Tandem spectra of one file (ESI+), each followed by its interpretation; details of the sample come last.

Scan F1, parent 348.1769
60.0449 4 "C2H6NO+" / 70.0656 12 "C4H8N+" / 72.0812 7 "C4H10N+" / 74.0606 34 "C3H8NO+" / 84.0811 6 "C5H10N+" / 86.0964 52 "C5H12N+" / 107.0412 5 / 126.0552 25 "C6H8NO2+" / 132.1023 13 "C6H14NO2+" / 136.0620 45 / 142.8842 6 / 144.0654 89 "C6H10NO3+" / 154.0502 12 "C7H8NO3+" / 171.0768 23 "C7H11N2O3+" / 189.0868 100 "C7H13N2O4+" / 197.1286 6 "C10H17N2O2+" / 217.0822 50 "C8H13N2O5+" / 330.1677 7
Likely formula C14H25N3O7 ([M+H]+, ion C14H26N3O7+). Retention time: 51 s.
Ranked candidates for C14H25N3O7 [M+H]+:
- Asp-Thr-Leu, CC(C)CC(NC(=O)C(NC(=O)C(N)CC(=O)O)C(C)O)C(=O)O, p=0.10
- Asp-Thr-Ile, CCC(C)C(NC(=O)C(NC(=O)C(N)CC(=O)O)C(C)O)C(=O)O, p=0.08
- not listed, p=0.82

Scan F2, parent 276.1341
83.0605 100 "C4H7N2+" / 84.0444 15 "C4H6NO+" / 84.0638 2 / 84.0808 4 / 85.0283 9 "C4H5O2+" / 86.0965 2 / 91.0538 1 / 120.0807 42 "C8H10N+" / 122.0912 1 / 128.0321 1 / 129.0661 1 / 129.1023 5 "C6H13N2O+" / 136.0749 7 "C8H10NO+" / 166.0862 21 "C9H12NO2+" / 186.0908 3 / 230.1292 14 "C13H16N3O+" / 231.1124 10 "C13H15N2O2+" / 276.1338 50 "C14H18N3O3+ precursor"
Ion formula C14H18N3O3+; adduct and structure open. Class: Carboxylic acids and derivatives. Retention time: 51 s.

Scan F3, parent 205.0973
63.0557 5 / 86.0966 7 / 120.0808 100 "C8H10N+" / 130.0653 8 "C9H8N+" / 132.0807 13 "C9H10N+" / 144.0801 8 "C10H10N+" / 146.0600 76 "C9H8NO+" / 163.0148 6 / 166.0558 7 / 188.0706 77 "C11H10NO2+" / 205.0971 9 "C11H13N2O2+ precursor"
Ion formula C11H13N2O2+; adduct and structure open. Retention time: 53 s.
Ranked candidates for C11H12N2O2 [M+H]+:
- O=C1CNC(=O)C(Cc2ccccc2)N1, p=0.25
- not listed, p=0.75

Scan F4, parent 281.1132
70.0291 4 "C3H4NO+" / 88.0394 32 "C3H6NO2+" / 91.0542 8 "C7H7+ benzyl/tropylium" / 120.0808 100 "C8H10N+ phenylalanine immonium" / 121.0844 5 / 130.0651 6 "C9H8N+" / 131.0491 6 "C9H7O+" / 166.0863 73 "C9H12NO2+" / 167.0896 4 / 172.0757 6 "C11H10NO+" / 175.0865 27 "C10H11N2O+" / 200.0706 34 "C12H10NO2+" / 217.0971 5 "C12H13N2O2+" / 221.0920 13 "C11H13N2O3+" / 235.1078 23 "C12H15N2O3+" / 246.0761 15 "C13H12NO4+" / 263.1017 4 "C13H15N2O4+" / 281.1137 5 "C13H17N2O5+ precursor"
Putatively Asp-Phe (C13H16N2O5, [M+H]+): NC(CC(=O)O)C(=O)NC(Cc1ccccc1)C(=O)O. Belongs to Carboxylic acids and derivatives. Retention time: 60 s.

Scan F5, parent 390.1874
72.0813 10 "C4H10N+" / 84.0446 47 "C4H6NO+" / 84.0807 9 "C5H10N+" / 86.0966 100 "C5H12N+" / 87.0997 8 / 94.0908 6 / 102.0551 32 "C4H8NO2+" / 116.1571 7 / 129.0663 10 "C5H9N2O2+" / 129.1024 37 "C6H13N2O+" / 132.1020 77 "C6H14NO2+" / 195.0765 9 "C9H11N2O3+" / 213.0858 11 "C9H13N2O4+" / 241.0813 10 "C10H13N2O5+"
Likely formula C16H27N3O8 ([M+H]+, ion C16H28N3O8+). Retention time: 68 s.
Ranked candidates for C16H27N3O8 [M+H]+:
- Glu-Glu-Ile, CCC(C)C(NC(=O)C(CCC(=O)O)NC(=O)C(N)CCC(=O)O)C(=O)O, p=0.30
- Glu-Glu-Leu, CC(C)CC(NC(=O)C(CCC(=O)O)NC(=O)C(N)CCC(=O)O)C(=O)O, p=0.10
- Glu-Ile-Glu, CCC(C)C(NC(=O)C(N)CCC(=O)O)C(=O)NC(CCC(=O)O)C(=O)O, p=0.03
- not listed, p=0.57

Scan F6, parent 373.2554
64.9649 6 / 70.0654 48 "C4H8N+" / 72.0812 12 "C4H10N+" / 78.0168 7 / 81.0064 7 / 84.0812 13 "C5H10N+" / 86.0965 100 "C5H12N+" / 129.1021 15 "C6H13N2O+" / 130.0499 9 "C5H8NO3+" / 141.1017 8 "C7H13N2O+" / 146.1181 10 "C7H16NO2+" / 147.0766 42 "C5H11N2O3+" / 183.1231 15 "C8H15N4O+" / 199.1805 14 "C11H23N2O+" / 211.1197 8 "C9H15N4O2+" / 356.2256 10 / 357.7067 8 / 373.2554 38 "C16H33N6O4+ precursor"
Ion formula probably C16H33N6O4+. Retention time: 70 s.

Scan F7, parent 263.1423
56.0499 48 "C3H6N+" / 61.0109 6 "C2H5S+" / 64.0092 3 / 70.0653 5 "C4H8N+" / 86.0969 12 "C5H12N+" / 104.0528 100 "C4H10NS+" / 107.9304 4 / 132.0806 5 "C9H10N+" / 188.0710 6 / 215.1391 4 / 263.1413 7 "C11H23N2O3S+ precursor"
Likely formula C11H22N2O3S ([M+H]+, ion C11H23N2O3S+). Class: Carboxylic acids and derivatives. Retention time: 105 s.
Ranked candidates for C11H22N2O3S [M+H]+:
- methionylisoleucine, CCC(C)C(NC(=O)C(N)CCSC)C(=O)O, p=0.30
- Met-Leu, CSCCC(N)C(=O)NC(CC(C)C)C(=O)O, p=0.17
- not listed, p=0.53

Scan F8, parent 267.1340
60.0448 24 "C2H6NO+" / 70.0290 4 / 70.0653 4 "C4H8N+" / 86.0964 3 "C5H12N+" / 87.0553 4 "C3H7N2O+" / 120.0807 98 "C8H10N+" / 121.0647 2 / 121.0841 3 / 131.0491 2 "C9H7O+" / 144.0807 2 "C10H10N+" / 154.0839 2 / 162.0912 2 "C10H12NO+" / 163.0755 4 "C10H11O2+" / 180.1018 100 "C10H14NO2+" / 181.1051 5 / 207.1127 23 "C11H15N2O2+" / 208.1158 1 / 267.1333 9 "C13H19N2O4+ precursor"
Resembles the [M+H]+ spectrum of Ser-phe (NC(CO)C(=O)NC(Cc1ccccc1)C(=O)O, m/z 253.1183); the precursor differs by +CH2. Ion C13H19N2O4+, neutral C13H18N2O4. Most simply one more CH2 (methylated form or homolog), position undetermined. The scaffold is a hypothesis. Retention time: 138 s.

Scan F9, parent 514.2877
70.0654 100 "C4H8N+" / 72.0810 34 "C4H10N+" / 84.0444 5 "C4H6NO+" / 84.0809 25 "C5H10N+" / 86.0965 43 "C5H12N+" / 110.0710 10 "C5H8N3+" / 126.8898 7 / 129.1020 27 "C6H13N2O+" / 155.0807 7 "C7H11N2O2+" / 183.1488 45 "C10H19N2O+" / 199.8630 6 / 211.1438 9 "C11H19N2O2+" / 316.1874 7 "C14H26N3O5+" / 376.1083 5
Likely formula C23H39N5O8 ([M+H]+, ion C23H40N5O8+). Class: Polypeptides. Retention time: 141 s.
Ranked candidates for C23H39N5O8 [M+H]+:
- CCC(C)C(NC(=O)C1CCCN1C(=O)CNC(=O)C(N)C(C)C)C(=O)NC(CCC(=O)O)C(=O)O (in silico), p=0.18
- not listed, p=0.82

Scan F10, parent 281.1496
56.0499 4 "C3H6N+" / 58.0655 4 "C3H8N+" / 70.0654 2 "C4H8N+" / 72.0809 3 "C4H10N+" / 74.0602 41 "C3H8NO+" / 84.0445 10 "C4H6NO+" / 84.0809 2 "C5H10N+" / 86.0964 9 "C5H12N+" / 113.0589 2 / 120.0807 84 "C8H10N+" / 121.0840 4 / 129.1022 3 "C6H13N2O+" / 136.0768 2 / 163.0757 3 "C10H11O2+" / 180.1018 100 "C10H14NO2+" / 181.1056 3 / 221.1283 11 "C12H17N2O2+" / 281.1493 5 "C14H21N2O4+ precursor"
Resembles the [M+H]+ spectrum of H-Thr-Phe-OH (CC(O)C(N)C(=O)NC(Cc1ccccc1)C(=O)O, m/z 267.1339); the precursor differs by +CH2. Ion C14H21N2O4+, neutral C14H20N2O4. Likely change: one more CH2 (methylated form or homolog). The formula is firmer than the structure. Retention time: 152 s.

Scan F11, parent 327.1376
51.9284 3 / 56.0500 57 "C3H6N+" / 61.0110 20 "C2H5S+" / 70.0654 27 "C4H8N+" / 72.0812 21 "C4H10N+" / 74.9124 4 / 84.0808 8 "C5H10N+" / 86.0965 34 "C5H12N+" / 88.9014 4 / 104.0528 100 "C4H10NS+" / 110.0709 5 / 120.0809 6 "C8H10N+" / 129.1022 6 "C6H13N2O+" / 136.0757 50 "C8H10NO+" / 137.0593 11 "C8H9O2+" / 179.0700 37 "C10H11O3+" / 196.0966 94 "C10H14NO3+" / 279.1318 5
Likely formula C15H22N2O4S ([M+H]+, ion C15H23N2O4S+). Class: Carboxylic acids and derivatives. Retention time: 155 s.
Ranked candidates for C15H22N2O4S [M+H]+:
- COC(=O)C(Cc1ccc(O)cc1)NC(=O)C(N)CCSC (in silico), p=0.18
- not listed, p=0.82

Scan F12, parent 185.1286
55.0548 2 / 65.0730 2 / 70.0655 4 "C4H8N+" / 72.0810 32 "C4H10N+" / 84.9596 25 / 86.0965 100 "C5H12N+" / 102.9702 3 / 126.0908 8 "C7H12NO+" / 136.9203 2 / 157.1344 4 "C8H17N2O+" / 162.0075 4
Ion formula C9H17N2O2+; adduct and structure open. Class: Carboxylic acids and derivatives. Retention time: 161 s.

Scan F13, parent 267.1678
70.0653 5 "C4H8N+" / 74.0602 18 "C3H8NO+" / 120.0807 15 "C8H10N+" / 166.0862 10 "C9H12NO2+" / 197.0818 2 / 267.1673 100 "C12H24N2NaO3+ precursor"
Likely formula C12H24N2O3 ([M+Na]+, ion C12H24N2NaO3+). Class: Carboxylic acids and derivatives. Another ion of the same compound would help confirm this. Retention time: 163 s.

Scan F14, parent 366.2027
60.0449 4 "C2H6NO+" / 69.0700 5 "C5H9+" / 70.0653 10 "C4H8N+" / 72.0810 4 / 84.0808 5 "C5H10N+" / 86.0964 100 "C5H12N+" / 87.0996 2 / 110.0712 3 / 120.0808 22 "C8H10N+" / 138.0548 9 "C7H8NO2+" / 147.9686 2 / 154.0836 14 / 166.0863 32 "C9H12NO2+" / 173.1284 25 "C8H17N2O2+" / 201.1236 22 "C9H17N2O3+" / 207.1128 10 "C11H15N2O2+" / 253.1200 26 "C15H15N3O+•" / 253.1506 33
Likely formula C18H27N3O5 ([M+H]+, ion C18H28N3O5+). Class: Polypeptides. Retention time: 172 s.
Ranked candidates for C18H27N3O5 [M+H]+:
- Ile-Ser-Phe, CCC(C)C(N)C(=O)NC(CO)C(=O)NC(Cc1ccccc1)C(=O)O, p=0.50
- Leu-Ser-Phe, CC(C)CC(N)C(=O)NC(CO)C(=O)NC(Cc1ccccc1)C(=O)O, p=0.12
- not listed, p=0.38

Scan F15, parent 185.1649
69.0702 5 "C5H9+" / 72.0809 19 "C4H10N+" / 84.9597 10 / 86.0964 100 "C5H12N+" / 87.0996 4 / 102.9700 1 / 138.0543 1 / 157.1344 4
Ion formula C10H21N2O+; adduct and structure open. Class: Carboxylic acids and derivatives. Retention time: 173 s.

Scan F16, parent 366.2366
70.0654 7 "C4H8N+" / 72.0810 7 "C4H10N+" / 84.0808 3 "C5H10N+" / 86.0965 19 "C5H12N+" / 110.0718 2 / 120.0804 7 "C8H10N+" / 121.0845 2 / 129.1024 2 / 136.0755 3 "C8H10NO+" / 138.0545 7 "C7H8NO2+" / 140.0679 4 "C5H11NNaO2+" / 150.0521 4 "C6H9NNaO2+" / 154.0836 21 "C6H13NNaO2+" / 166.0864 3 "C9H12NO2+" / 173.1284 2 / 201.1237 3 "C9H17N2O3+" / 253.1520 53 "C11H22N2NaO3+" / 366.2360 100 "C17H33N3NaO4+ precursor"
Likely formula C17H33N3O4 ([M+Na]+, ion C17H33N3NaO4+). Retention time: 173 s.

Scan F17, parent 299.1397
65.9710 3 / 70.0654 18 "C4H8N+" / 72.0809 8 "C4H10N+" / 86.0965 20 "C5H12N+" / 86.9501 5 "NaO2S+" / 115.1201 4 / 118.1359 3 / 299.1393 100 "C12H24N2NaO3S+ precursor"
Likely formula C12H24N2O3S ([M+Na]+, ion C12H24N2NaO3S+). Class: Carboxylic acids and derivatives. Another ion of the same compound would help confirm this. Retention time: 180 s.

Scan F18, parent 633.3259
50.9103 4 / 70.0653 33 "C4H8N+" / 84.0809 7 "C5H10N+" / 86.0965 85 "C5H12N+" / 102.0550 8 "C4H8NO2+" / 116.0706 28 "C5H10NO2+" / 118.8992 5 / 120.0806 100 "C8H10N+" / 129.0659 4 "C5H9N2O2+" / 129.1021 8 "C6H13N2O+" / 157.1335 42 "C8H17N2O+" / 177.1022 53 "C10H13N2O+" / 185.1282 48 "C9H17N2O2+" / 205.0971 19 "C11H13N2O2+" / 227.1026 50 "C10H15N2O4+" / 242.1498 26 "C11H20N3O3+" / 361.2206 15 / 518.2614 6 "C25H36N5O7+"
Likely formula C30H44N6O9 ([M+H]+, ion C30H45N6O9+). Class: Polypeptides. Retention time: 181 s.
Ranked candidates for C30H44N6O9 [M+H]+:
- CC(C)CC(N)C(=O)NC(C)C(=O)NCC(=O)NC(Cc1ccccc1)C(=O)NC(CCC(=O)O)C(=O)N1CCCC1C(=O)O (in silico), p=0.11
- not listed, p=0.89

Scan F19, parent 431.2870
70.0655 27 "C4H8N+" / 72.0810 35 "C4H10N+" / 84.0443 4 / 86.0964 100 "C5H12N+" / 94.0788 4 / 110.0713 5 "C5H8N3+" / 129.1019 9 "C6H13N2O+" / 132.1015 7 "C6H14NO2+" / 173.1288 9 "C8H17N2O2+" / 185.1645 18 "C10H21N2O+" / 201.1229 6 "C9H17N2O3+" / 213.1595 6 "C11H21N2O2+" / 219.1338 17 "C9H19N2O4+" / 245.1836 4 / 255.0654 8 / 282.1792 5
Likely formula C20H38N4O6 ([M+H]+, ion C20H39N4O6+). Class: Polypeptides. Retention time: 184 s.

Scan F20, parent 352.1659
61.9382 3 / 70.0653 5 "C4H8N+" / 72.0812 4 "C4H10N+" / 86.0965 13 "C5H12N+" / 120.0808 100 "C8H10N+ phenylalanine immonium" / 126.0608 3 / 159.0912 4 "C10H11N2+ tryptophan immonium" / 175.0861 4 "C10H11N2O+" / 188.0706 49 "C11H10NO2+" / 191.7999 4 / 201.9296 3 / 205.0975 32 "C11H13N2O2+" / 218.9566 4 / 268.7625 4 / 306.9572 3 / 352.1637 7 "C20H22N3O3+ precursor"
Neutral formula C20H21N3O3 ([M+H]+); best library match H-phe-trp-oh, SMILES NC(Cc1ccccc1)C(=O)NC(Cc1c[nH]c2ccccc12)C(=O)O. Class: Carboxylic acids and derivatives. Retention time: 184 s.

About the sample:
Organism or sample type: Rattus
Instrument: Q Exactive
Preparation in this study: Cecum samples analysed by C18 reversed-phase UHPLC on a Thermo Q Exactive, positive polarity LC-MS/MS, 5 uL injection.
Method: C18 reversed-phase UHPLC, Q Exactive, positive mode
Material: cecum
Title: SEED - Rat Cecum
Repository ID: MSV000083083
